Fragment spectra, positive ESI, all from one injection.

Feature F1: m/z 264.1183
72.0446	1
73.0286	2
84.0808	4
86.0964	3
90.0549	13	C3H8NO2+
114.0913	4
122.0712	4	C6H8N3+
132.0767	100	C4H10N3O2+
133.0805	2
144.0477	1
146.1174	1
150.0911	2
181.1335	1
209.1284	5
210.1318	2
212.1279	2
218.9836	1
229.1549	1
247.1645	1
264.1186	49	C9H18N3O6+ (precursor)
Identity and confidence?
Likely formula C9H17N3O6 ([M+H]+, ion C9H18N3O6+). (p = 0.90). tR 15 s.
Structure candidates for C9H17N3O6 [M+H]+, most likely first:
- Creatine riboside, CN(CC(=O)O)C(N)=NC1OC(CO)C(O)C1O 0.50
- CN(CC(=O)OC1OCC(O)C(O)C1O)C(=N)N (in silico) 0.03
- none of these 0.47

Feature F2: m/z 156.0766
74.0966	5
82.0526	1
83.0604	4	C4H7N2+ from *Cc1cnc[nH]1
93.0446	2	C5H5N2+ (loss of CH5NO2)
95.0603	7	C5H7N2+ (loss of CH3NO2)
98.0600	1
110.0712	100	C5H8N3+ histidine immonium
111.0552	11
111.0745	3
113.1072	2
130.0628	4
156.0766	16	C6H10N3O2+ (precursor)
Best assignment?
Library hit: histidine; C6H9N3O2; [M+H]+; NC(Cc1cnc[nH]1)C(=O)O. No standard was run, so an isomer is possible. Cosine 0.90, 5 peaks. tR 16 s.

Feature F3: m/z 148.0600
56.0499	6	C3H6N+ (loss of C2H4O4)
58.0655	3
60.0812	1
74.0238	3
74.0602	15
84.0444	100	C4H6NO+ (loss of CH2O2 + H2O)
84.0808	15
85.0284	3	C4H5O2+ (loss of CH5NO2)
85.0477	3
86.0964	8
87.0440	2
87.0996	5
88.0473	3
88.1031	4
102.0548	33	C4H8NO2+ (loss of CH2O2)
102.0912	4
107.0007	1
119.0371	1
130.0497	23	C5H8NO3+ (loss of H2O)
130.0862	5
130.1127	7
131.0536	1
148.0602	5	C5H10NO4+ (precursor)
Annotation?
C5H9NO4, [M+H]+: glutamic acid or an isomer (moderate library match). NC(CCC(=O)O)C(=O)O. Compound class: Organic acids and derivatives > Carboxylic acids and derivatives. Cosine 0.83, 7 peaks. tR 20 s.

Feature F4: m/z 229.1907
60.0447	2	C2H6NO+
69.0701	3	C5H9+
70.0654	2	C4H8N+
72.0446	6	C3H6NO+
72.0810	3	C4H10N+
84.0808	34	C5H10N+
84.9597	1
85.0284	1
85.0648	2	C5H9O+
85.0840	1
86.0600	2	C4H8NO+
86.0964	29	C5H12N+
98.0962	1
100.0756	41	C5H10NO+
102.0914	2	C5H12NO+
112.1119	3	C7H14N+
114.0912	5	C6H12NO+
116.0705	5	C5H10NO2+
126.0912	11	C7H12NO+
128.1068	25	C7H14NO+
131.1178	2	C6H15N2O+ (loss of C6H10O)
138.1278	1
142.0860	1
142.1225	4	C8H16NO+ (loss of C4H9NO)
145.1334	26	C7H17N2O+ (loss of C5H8O)
152.1432	5	C10H18N+ (loss of C2H7NO2)
156.1382	3	C9H18NO+ (loss of C3H7NO)
170.1536	5	C10H20NO+ (loss of C2H5NO)
171.1490	20	C9H19N2O+ (loss of C3H6O)
183.1125	1
201.0903	2
211.1093	1
211.1803	29	C12H23N2O+ (loss of H2O)
212.1840	1
213.1599	2	C11H21N2O2+ (loss of CH4)
229.1908	100	C12H25N2O2+ (precursor)
Best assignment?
Likely formula C12H24N2O2 ([M+H]+, ion C12H25N2O2+). (p = 0.98). tR 25 s.

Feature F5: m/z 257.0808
62.0604	3
70.0653	1
72.0809	2
84.0808	4
84.9597	3
85.0284	2
86.0965	3
89.0597	25
90.0629	2
98.0963	1
100.0756	1
111.0916	4
114.0914	2
125.0709	1
128.1069	1
133.0858	15
134.0890	2
156.1384	1
170.0487	1
177.1117	2
187.0751	4	C12H11O2+ (loss of C3H2O2)
188.0596	1
194.1652	1
195.1224	1
205.0860	1
211.0752	39	C14H11O2+ (loss of CH2O2)
212.0788	2
216.9504	3
229.0858	100	C14H13O3+ (loss of CO)
230.0889	4
234.9620	3
235.0489	1
239.1493	11
240.1521	2
247.0961	11
257.0807	10	C15H13O4+ (precursor)
Best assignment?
Ion formula C15H13O4+; adduct and structure open. (p = 0.95). tR 30 s.

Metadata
Organism: Homo sapiens
MS platform: Q Exactive
Study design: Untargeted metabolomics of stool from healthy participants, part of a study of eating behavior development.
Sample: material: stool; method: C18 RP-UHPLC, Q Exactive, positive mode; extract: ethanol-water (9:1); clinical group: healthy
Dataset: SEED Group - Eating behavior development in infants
